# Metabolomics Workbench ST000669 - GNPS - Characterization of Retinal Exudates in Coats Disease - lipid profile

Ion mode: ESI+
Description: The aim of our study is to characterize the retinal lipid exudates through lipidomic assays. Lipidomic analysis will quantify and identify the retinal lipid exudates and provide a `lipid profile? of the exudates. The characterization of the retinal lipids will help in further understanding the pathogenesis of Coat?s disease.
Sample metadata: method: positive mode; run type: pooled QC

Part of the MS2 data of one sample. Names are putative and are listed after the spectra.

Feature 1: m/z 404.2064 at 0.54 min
69.035 57
77.040 15
81.034 11
83.050 21
85.029 17
91.055 14
93.071 67 C7H9+
105.070 646 C8H9+
111.045 28
119.050 33
121.065 537 C8H9O+
127.039 15
129.055 90 C6H9O3+
147.065 117 C6H11O4+
263.091 17
267.122 258 C14H19O5+
281.101 51 C14H17O6+
369.167 43 C22H25O5+
385.956 11
387.179 999 C22H27O6+
404.205 249 C22H30NO6+ (precursor)
Feature 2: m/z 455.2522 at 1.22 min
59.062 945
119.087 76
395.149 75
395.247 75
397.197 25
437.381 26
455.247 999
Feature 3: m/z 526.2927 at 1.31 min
62.062 11
93.069 9
104.106 11
131.083 8
133.103 7
161.018 13
187.147 13 C14H19+
279.230 7
293.223 12 C15H34O3P+
327.197 12 C21H27O3+
337.271 32 C21H37O3+
343.280 17
354.282 35
385.273 277 C25H37O3+
423.233 14
423.256 13 C27H35O4+
465.781 8
467.273 162
483.234 9
491.369 18
508.277 110
526.291 999 C27H45NO7P+ (precursor)
Feature 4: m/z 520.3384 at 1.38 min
60.083 10
86.097 31 C5H12N+
104.108 156 C5H14NO+
125.000 48 C2H6O4P+
166.062 17
184.073 608 C5H15NO4P+
258.110 23
337.273 37 C21H37O3+
443.256 18
502.328 292 C26H49NO6P+
518.680 21
520.335 999 C26H51NO7P+ (precursor)
Feature 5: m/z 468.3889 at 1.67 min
89.061 123
133.086 234
177.112 122
195.122 26
221.137 14
239.149 38 C10H23O6+
265.166 10
283.175 925 C12H27O7+
451.362 281 C24H51O7+
468.388 999 C24H54NO7+ (precursor)
Feature 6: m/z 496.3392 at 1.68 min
60.083 17
86.098 52 C5H12N+
104.108 237 C5H14NO+
125.000 86 C2H6O4P+
163.015 9
166.063 32 C5H13NO3P+
184.073 791 C5H15NO4P+
258.110 42
313.274 84 C19H37O3+
419.256 30
478.329 458 C24H49NO6P+
494.761 36
496.336 999 C24H51NO7P+ (precursor)
Feature 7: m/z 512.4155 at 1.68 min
89.060 82 C4H9O2+
133.086 169 C6H13O3+
177.113 73 C8H17O4+
195.123 9
221.139 22
239.150 21
283.174 24
309.190 8
327.201 606 C14H31O8+
452.177 6
459.385 8
477.397 8
495.387 147 C26H55O8+
512.414 999 C26H58NO8+ (precursor)
Feature 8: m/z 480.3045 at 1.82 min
62.061 16
135.117 7
155.011 12
216.063 8
265.252 16
281.050 10
308.296 42 C20H38NO+
339.290 674 C21H39O3+
371.100 7
419.260 39
436.182 7
445.363 9
462.296 196 C23H45NO6P+
463.229 12
463.373 9
480.309 999 C23H47NO7P+ (precursor)
Feature 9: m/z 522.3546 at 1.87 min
60.082 7
86.097 18
104.108 104 C5H14NO+
125.000 28 C2H6O4P+
166.063 10
184.074 480 C5H15NO4P+
258.111 11
339.289 28 C21H39O3+
445.274 12
504.346 188 C26H51NO6P+
520.692 17
522.353 999 C26H53NO7P+ (precursor)
Feature 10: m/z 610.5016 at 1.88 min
184.072 22
185.117 32
187.148 22
243.206 26
277.217 39
279.231 165 C18H31O2+
293.247 38
295.229 28
373.344 26
389.339 88 C26H45O2+
391.353 41
403.358 88 C27H47O2+
435.344 140 C27H47O4+
445.370 33
463.353 34
521.431 58
523.361 27
539.445 96 C36H59O3+
557.455 441 C36H61O4+
575.466 999 C36H63O5+
593.475 603 C36H65O6+
610.501 226 C36H68NO6+ (precursor)
Feature 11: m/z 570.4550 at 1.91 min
89.061 56 C4H9O2+
133.086 131 C6H13O3+
177.112 75 C8H17O4+
221.138 21 C10H21O5+
239.149 5
265.164 12
283.175 17
327.202 23 C14H31O8+
353.217 6
371.228 466 C16H35O9+
553.429 61 C29H61O9+
568.640 7
570.455 999 C29H64NO9+ (precursor)
Feature 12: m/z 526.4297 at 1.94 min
89.060 82
133.086 180
177.112 96
195.123 7
221.137 31
239.149 19
283.175 26
309.192 10
327.201 664 C14H31O8+
509.405 130 C27H57O8+
524.756 10
526.430 999 C27H60NO8+ (precursor)
Feature 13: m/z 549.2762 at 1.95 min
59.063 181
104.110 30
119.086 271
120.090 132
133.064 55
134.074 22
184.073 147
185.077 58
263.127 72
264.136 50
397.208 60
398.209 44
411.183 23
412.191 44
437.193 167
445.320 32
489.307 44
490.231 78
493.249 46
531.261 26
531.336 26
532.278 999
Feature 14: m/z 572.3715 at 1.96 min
89.060 59
90.063 25
104.107 37 C5H14NO+
133.086 142
134.090 56
135.090 38
177.111 62
178.117 50
179.119 28
184.073 171 C5H15NO4P+
221.140 19
285.180 21 C12H30O5P+
311.203 35
328.207 34
329.210 23 C14H34O6P+
371.227 132
372.232 356 C19H35NO4P+
373.234 379 C16H38O7P+
554.357 92 C30H53NO6P+
555.435 132
570.625 20
572.369 999 C30H55NO7P+ (precursor)
Feature 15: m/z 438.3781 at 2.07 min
89.061 140
133.086 253
151.098 33
177.112 74
195.122 36
221.140 11
239.149 999 C10H23O6+
421.351 415 C23H49O6+
438.378 679 C23H52NO6+ (precursor)
Feature 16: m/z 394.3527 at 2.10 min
89.060 187
107.072 17
133.086 179
151.098 49
177.113 71
195.123 999 C8H19O5+
377.326 545 C21H45O5+
394.354 282 C21H48NO5+ (precursor)
Feature 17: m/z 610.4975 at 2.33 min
185.119 34
261.222 29
277.216 74 C18H29O2+
279.232 426 C18H31O2+
295.195 26
295.225 53 C18H31O3+
297.242 65 C18H33O3+
313.239 43 C18H33O4+
315.252 49 C18H35O4+
354.229 28
373.347 27
389.343 48 C26H45O2+
391.357 48 C26H47O2+
401.337 29
403.356 242 C27H47O2+
463.341 33
521.431 33
539.446 87 C36H59O3+
557.456 412 C36H61O4+
575.465 999 C36H63O5+
593.475 846 C36H65O6+
610.500 302 C36H68NO6+ (precursor)
Feature 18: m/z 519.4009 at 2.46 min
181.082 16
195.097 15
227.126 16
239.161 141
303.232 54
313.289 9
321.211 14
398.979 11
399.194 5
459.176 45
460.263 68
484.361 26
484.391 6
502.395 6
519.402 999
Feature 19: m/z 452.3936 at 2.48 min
89.060 135
133.086 220
151.097 29
177.112 58
195.123 29
221.140 12
239.149 999 C10H23O6+
435.368 341 C24H51O6+
452.395 673 C24H54NO6+ (precursor)
Feature 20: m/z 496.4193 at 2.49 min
89.061 109
133.086 187
151.097 9
177.112 98
184.074 38
195.122 23
221.138 13
239.148 26
283.175 860 C12H27O7+
479.393 262 C26H55O7+
496.419 999 C26H58NO7+ (precursor)
Feature 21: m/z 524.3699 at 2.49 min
60.082 8
86.097 25 C5H12N+
104.108 131 C5H14NO+
124.999 34 C2H6O4P+
166.062 12
184.073 519 C5H15NO4P+
258.110 20
341.304 37 C21H41O3+
447.286 15
506.359 237 C26H53NO6P+
522.701 18
524.367 999 C26H55NO7P+ (precursor)
Feature 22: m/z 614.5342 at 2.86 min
97.103 22
111.115 24
133.102 22
161.133 25
167.143 24
175.148 25
179.144 30
193.162 25
207.175 28
221.225 24
245.226 152 C18H29+
263.237 300 C18H31O+
279.230 24
281.248 999 C18H33O2+
299.258 447 C18H35O3+
317.268 807 C18H37O4+
437.390 22
554.261 49
561.487 112 C36H65O4+
579.497 309 C36H67O5+
597.505 283 C36H69O6+
614.531 247 C36H72NO6+ (precursor)
Feature 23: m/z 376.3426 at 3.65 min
57.072 46
67.056 14
71.087 42
81.069 24
83.088 13
85.103 26
95.086 37
97.101 23
109.101 22
111.119 14
123.117 25
137.134 14
249.259 31
256.965 85
267.268 229 C18H35O+
274.977 17
285.280 45 C18H37O2+
316.000 20
340.224 11
341.305 999 C21H41O3+
359.316 613 C21H43O4+
376.341 85 C21H46NO4+ (precursor)
Feature 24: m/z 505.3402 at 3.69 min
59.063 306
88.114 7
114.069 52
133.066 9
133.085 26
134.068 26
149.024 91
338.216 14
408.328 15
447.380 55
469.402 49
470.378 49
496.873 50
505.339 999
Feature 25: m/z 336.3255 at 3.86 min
55.057 33
67.056 31
69.072 45
81.070 44 C6H9+
83.087 34
95.086 64 C7H11+
97.103 33
109.101 46 C8H13+
121.101 36 C9H13+
123.118 50 C9H15+
133.101 29 C10H13+
135.116 41 C10H15+
137.133 26 C10H17+
147.118 27
149.132 24 C11H17+
161.131 27 C12H17+
163.149 23 C12H19+
175.148 30 C13H19+
240.232 27 C15H30NO+
301.289 163 C22H37+
319.299 564 C22H39O+
336.326 999 C22H42NO+ (precursor)

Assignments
1 (404.2064): Ion C22H30NO6+, likely [M+NH4]+ of C22H26O6; structure open.
Structure candidates for C22H26O6 [M+NH4]+, most likely first: 0.47 Cc1ccc(C2OC3COC(c4ccc(C)cc4)OC3C(C(O)CO)O2)cc1 | 0.06 Cc1cccc(C2OC3COC(c4cccc(C)c4)OC3C(C(O)CO)O2)c1 | 0.05 Cc1ccccc1C1OC2COC(c3ccccc3C)OC2C(C(O)CO)O1 | 0.04 Cc1ccc(C2OCC(C3OC(c4ccc(C)cc4)OC3C(O)CO)O2)cc1 | 0.38 none of these
2 (455.2522): No confident match or formula.
3 (526.2927): lysophosphatidylethanolamine; LPE 22:6; C27H44NO7P; [M+H]+.
4 (520.3384): Lipid: LPC 18:2 (C26H50NO7P, [M+H]+). The chain is known only by its carbons and double bonds.
5 (468.3889): Ion C24H54NO7+, likely [M+NH4]+ of C24H50O7; structure open. Likely class: Organooxygen compounds.
Structure candidates for C24H50O7 [M+NH4]+, most likely first: 0.45 Hexaethylene glycol monododecyl ether, CCCCCCCCCCCCOCCOCCOCCOCCOCCOCCO | 0.04 CCCCCCCCCCC(C)OCCOCCOCCOCCOCCOCCO (in silico) | 0.03 CCCCCCCC(CCCC)OCCOCCOCCOCCOCCOCCO | 0.48 none of these
6 (496.3392): [M+H]+ of LPC 16:0, C24H50NO7P (rule-based lipid annotation).
7 (512.4155): Ion C26H58NO8+, likely [M+NH4]+ of C26H54O8; structure open. Likely class: Organooxygen compounds.
Structure candidates for C26H54O8 [M+NH4]+, most likely first: 0.18 Dodecylheptaglycol, CCCCCCCCCCCCOCCOCCOCCOCCOCCOCCOCCO | 0.07 CCCCCCCCCCC(C)OCCOCCOCCOCCOCCOCCOCCO (in silico) | 0.06 CCCCCCCC(CCCC)OCCOCCOCCOCCOCCOCCOCCO | 0.69 none of these
8 (480.3045): Fragments are those of a lysophosphatidylethanolamine. Mass fits LPE 18:1, C23H46NO7P, as [M+H]+. The chain is known only by its carbons and double bonds.
9 (522.3546): Lipid: LPC 18:1 (C26H52NO7P, [M+H]+). Double-bond position and branching are not determined.
10 (610.5016): Ion C36H68NO6+, likely [M+NH4]+ of C36H64O6; structure open.
11 (570.4550): Ion C29H64NO9+, likely [M+NH4]+ of C29H60O9; structure open. Likely class: Organooxygen compounds.
Structure candidates for C29H60O9 [M+NH4]+, most likely first: 0.23 CCCCCCCCCCCC(C)OCCOCCOCCOCCOCCOCCOCCOCCO | 0.06 CCCCCCCCCCCCCOCCOCCOCCOCCOCCOCCOCCOCCO | 0.03 CCCCCCC(CCCCCC)OCCOCCOCCOCCOCCOCCOCCOCCO (in silico) | 0.68 none of these
12 (526.4297): Ion C27H60NO8+, likely [M+NH4]+ of C27H56O8; structure open. Likely class: Organooxygen compounds.
13 (549.2762): No annotation.
14 (572.3715): Level 3: LPC 22:4 | C30H54NO7P | [M+H]+.
15 (438.3781): Ion C23H52NO6+, likely [M+NH4]+ of C23H48O6; structure open. Likely class: Organooxygen compounds.
Structure candidates for C23H48O6 [M+NH4]+, most likely first: 0.20 2-[2-[2-[2-(2-tridecoxyethoxy)ethoxy]ethoxy]ethoxy]ethanol, CCCCCCCCCCCCCOCCOCCOCCOCCOCCO | 0.08 CCCCCCCCCCCC(C)OCCOCCOCCOCCOCCO (in silico) | 0.03 CC(C)CC(C)CCCC(C)CCOCCOCCOCCOCCOCCO | 0.69 none of these
16 (394.3527): Ion C21H48NO5+, likely [M+NH4]+ of C21H44O5; structure open. Likely class: Organooxygen compounds.
Structure candidates for C21H44O5 [M+NH4]+, most likely first: 0.26 2-[2-[2-(2-tridecoxyethoxy)ethoxy]ethoxy]ethanol, CCCCCCCCCCCCCOCCOCCOCCOCCO | 0.03 2-[2-[2-[2-(11-methyldodecoxy)ethoxy]ethoxy]ethoxy]ethanol, CC(C)CCCCCCCCCCOCCOCCOCCOCCO | 0.71 none of these
17 (610.4975): Ion C36H68NO6+, likely [M+NH4]+ of C36H64O6; structure open.
18 (519.4009): Not annotated.
19 (452.3936): Ion C24H54NO6+, likely [M+NH4]+ of C24H50O6; structure open. Likely class: Organooxygen compounds.
Structure candidates for C24H50O6 [M+NH4]+, most likely first: 0.43 CCCCCCCCCCCCCCOCCOCCOCCOCCOCCO | 0.05 CCCCCCCCCCCCC(C)OCCOCCOCCOCCOCCO (in silico) | 0.52 none of these
20 (496.4193): Ion C26H58NO7+, likely [M+NH4]+ of C26H54O7; structure open. Likely class: Organooxygen compounds.
Structure candidates for C26H54O7 [M+NH4]+, most likely first: 0.30 3,6,9,12,15,18-Hexaoxadotriacontan-1-ol, CCCCCCCCCCCCCCOCCOCCOCCOCCOCCOCCO | 0.07 CCCCCCCCCCCCC(C)OCCOCCOCCOCCOCCOCCO (in silico) | 0.63 none of these
21 (524.3699): Lipid: LPC 18:0 (C26H54NO7P, [M+H]+). The spectrum gives chain length, not branching or attachment site.
22 (614.5342): Ion C36H72NO6+, likely [M+NH4]+ of C36H68O6; structure open.
23 (376.3426): Ion C21H46NO4+, likely [M+NH4]+ of C21H42O4; structure open. Likely class: Glycerolipids.
24 (505.3402): Unassigned.
25 (336.3255): Composition C22H42NO+; not identified further.
